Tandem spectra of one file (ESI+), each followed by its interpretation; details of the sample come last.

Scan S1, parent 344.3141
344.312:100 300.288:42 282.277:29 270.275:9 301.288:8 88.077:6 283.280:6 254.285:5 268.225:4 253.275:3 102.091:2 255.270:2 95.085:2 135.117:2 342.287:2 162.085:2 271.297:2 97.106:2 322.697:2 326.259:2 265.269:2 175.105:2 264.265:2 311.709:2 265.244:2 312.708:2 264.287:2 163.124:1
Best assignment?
The ion is C20H42NO3+. (p = 1.00). It comes off at 7.4 min.
Assigned peaks: 344.312 C20H42NO3+ (precursor); 300.288 C18H38NO2+; 282.277 C18H36NO+; 271.297 C18H39O+; 270.275 C17H36NO+; 254.285 C17H36N+; 135.117 C10H15+; 102.091 C5H12NO+; 95.085 C7H11+; 88.077 C4H10NO+
Candidates for C20H41NO3 [M+H]+, with the chance of each: 4-(hydroxymethyl)-2-methyl-6-tetradecyl-1,3-oxazinan-5-ol, CCCCCCCCCCCCCCC1OC(C)NC(CO)C1O (10%); not listed (90%)

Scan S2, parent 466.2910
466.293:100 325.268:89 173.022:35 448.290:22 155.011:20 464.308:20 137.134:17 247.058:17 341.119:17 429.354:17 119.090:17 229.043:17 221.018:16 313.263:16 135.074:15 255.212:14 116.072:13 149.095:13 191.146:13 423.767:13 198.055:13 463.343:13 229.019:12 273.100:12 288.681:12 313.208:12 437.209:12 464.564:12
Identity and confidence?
Lipid: LPE 17:1 (C22H44NO7P, [M+H]+). It comes off at 7.5 min.
Assigned peaks: 466.293 C22H45NO7P+ (precursor); 325.268 C20H37O3+; 255.212 C19H27+; 229.043 C6H14O7P+; 221.018 C7H10O6P+; 149.095 C10H13O+; 137.134 C10H17+

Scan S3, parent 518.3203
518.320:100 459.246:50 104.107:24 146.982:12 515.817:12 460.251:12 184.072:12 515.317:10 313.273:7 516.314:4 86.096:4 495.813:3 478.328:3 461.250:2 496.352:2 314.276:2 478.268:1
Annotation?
Level 3: C24H50NO7P | [M+Na]+ | LPC 16:0 or isomer. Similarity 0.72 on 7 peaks. It comes off at 7.6 min.
Assigned peaks: 518.320 C24H50NNaO7P+ (precursor); 459.246 C21H41NaO7P+; 313.273 C19H37O3+; 104.107 C5H14NO+; 86.096 C5H12N+

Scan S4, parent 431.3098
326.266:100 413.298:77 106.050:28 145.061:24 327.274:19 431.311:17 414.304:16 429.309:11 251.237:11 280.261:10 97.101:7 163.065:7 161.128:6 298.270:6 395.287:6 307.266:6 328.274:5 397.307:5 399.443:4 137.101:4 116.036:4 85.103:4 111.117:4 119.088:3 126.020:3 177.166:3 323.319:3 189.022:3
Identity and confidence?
Likely formula C22H42N2O6 ([M+H]+, ion C22H43N2O6+). Class: Carboxylic acids and derivatives. (p = 0.96). It comes off at 7.7 min.
Assigned peaks: 413.298 C22H41N2O5+; 395.287 C22H39N2O4+; 326.266 C19H36NO3+; 298.270 C18H36NO2+; 280.261 C18H34NO+; 251.237 C17H31O+; 161.128 C7H17N2O2+; 145.061 C5H9N2O3+; 106.050 C3H8NO3+; 97.101 C7H13+
Candidates for C22H42N2O6 [M+H]+, with the chance of each: N-3-hydroxy-13-methyl-hexadecanoyl glycyl-serine, CC(C)CCCCCCCCCCCC(O)CC(=O)NCC(=O)NC(CO)C(=O)O (46%); CCCCCCCCCCCCCCC(O)CC(=O)NCC(=O)NC(CO)C(=O)O (in silico) (4%); not listed (50%)

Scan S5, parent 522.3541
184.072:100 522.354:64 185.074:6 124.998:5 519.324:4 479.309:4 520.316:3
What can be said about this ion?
The ion is C26H53NO7P+. (p = 1.00). It comes off at 7.7 min.
Assigned peaks: 522.354 C26H53NO7P+ (precursor); 184.072 C5H15NO4P+; 124.998 C2H6O4P+

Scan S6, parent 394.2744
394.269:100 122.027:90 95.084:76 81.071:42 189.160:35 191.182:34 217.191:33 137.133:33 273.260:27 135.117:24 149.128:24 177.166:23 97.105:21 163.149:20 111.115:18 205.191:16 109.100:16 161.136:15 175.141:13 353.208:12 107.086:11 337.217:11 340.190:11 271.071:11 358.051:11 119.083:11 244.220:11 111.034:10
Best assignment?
Likely formula C23H39NO2S ([M+H]+, ion C23H40NO2S+). (p = 0.94). It comes off at 7.7 min.
Assigned peaks: 337.217 C20H33O2S+; 273.260 C17H37S+; 163.149 C12H19+; 161.136 C9H21S+; 137.133 C10H17+; 135.117 C10H15+; 122.027 C3H8NO2S+; 119.083 C9H11+; 111.115 C8H15+; 109.100 C8H13+; 107.086 C8H11+; 95.084 C7H11+; 81.071 C6H9+
Candidates for C23H39NO2S [M+H]+, with the chance of each: S-geranylgeranyl-cysteine, CC(C)=CCCC(C)=CCCC(C)=CCCC(C)=CCSCC(N)C(=O)O (46%); CC(C)=CCCC(C)=CCCC(C)=CCCC(C)=CCNC(CS)C(=O)O (5%); CC(C)=CCCC(C)=CCC(C=C(C)CCC=C(C)C)SCC(N)C(=O)O (5%); CC(C)=CCCC(C)=CCCC(C)=CCCC(C)=CCOC(=O)C(N)CS (3%); not listed (41%)

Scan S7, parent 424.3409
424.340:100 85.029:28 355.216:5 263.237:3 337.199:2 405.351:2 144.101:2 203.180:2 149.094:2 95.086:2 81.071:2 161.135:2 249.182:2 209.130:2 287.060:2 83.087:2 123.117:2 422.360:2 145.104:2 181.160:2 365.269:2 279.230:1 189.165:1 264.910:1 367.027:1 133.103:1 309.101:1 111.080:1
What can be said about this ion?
Fragments are those of a acylcarnitine. Mass fits CAR 18:2, C25H45NO4, as [M+H]+. It comes off at 7.7 min.
Assigned peaks: 424.340 C25H46NO4+ (precursor); 365.269 C22H37O4+; 279.230 C18H31O2+; 263.237 C18H31O+; 249.182 C16H25O2+; 209.130 C16H17+; 203.180 C15H23+; 189.165 C14H21+; 149.094 C10H13O+; 144.101 C7H14NO2+; 123.117 C9H15+; 111.080 C7H11O+; 95.086 C7H11+; 85.029 C4H5O2+; 83.087 C6H11+; 81.071 C6H9+

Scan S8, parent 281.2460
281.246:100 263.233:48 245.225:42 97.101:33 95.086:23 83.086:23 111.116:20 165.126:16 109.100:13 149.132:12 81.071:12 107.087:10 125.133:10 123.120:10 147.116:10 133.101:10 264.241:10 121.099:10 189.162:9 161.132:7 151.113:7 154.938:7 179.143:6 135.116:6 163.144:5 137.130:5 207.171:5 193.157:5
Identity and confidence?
The ion is C18H33O2+. Class: Fatty Acyls. (p = 1.00). It comes off at 7.8 min.
Assigned peaks: 281.246 C18H33O2+ (precursor); 263.233 C18H31O+; 245.225 C18H29+; 207.171 C14H23O+; 193.157 C13H21O+; 179.143 C12H19O+; 165.126 C11H17O+; 151.113 C10H15O+; 149.132 C11H17+; 147.116 C11H15+; 137.130 C10H17+; 135.116 C10H15+; 133.101 C10H13+; 125.133 C9H17+; 121.099 C9H13+; 111.116 C8H15+; 109.100 C8H13+; 107.087 C8H11+; 97.101 C7H13+; 95.086 C7H11+; 83.086 C6H11+; 81.071 C6H9+

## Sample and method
Source: Mus musculus
MS platform: maXis
Study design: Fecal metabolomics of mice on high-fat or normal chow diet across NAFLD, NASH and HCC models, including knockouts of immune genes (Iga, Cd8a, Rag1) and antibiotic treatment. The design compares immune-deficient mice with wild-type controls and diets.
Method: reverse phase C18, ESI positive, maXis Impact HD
Treatment: normal chow diet
Strain: C57Bl/6
Time: 6 months
Extract: ethanol-water (9:1)
Antibiotics: none
Material: feces
Dataset: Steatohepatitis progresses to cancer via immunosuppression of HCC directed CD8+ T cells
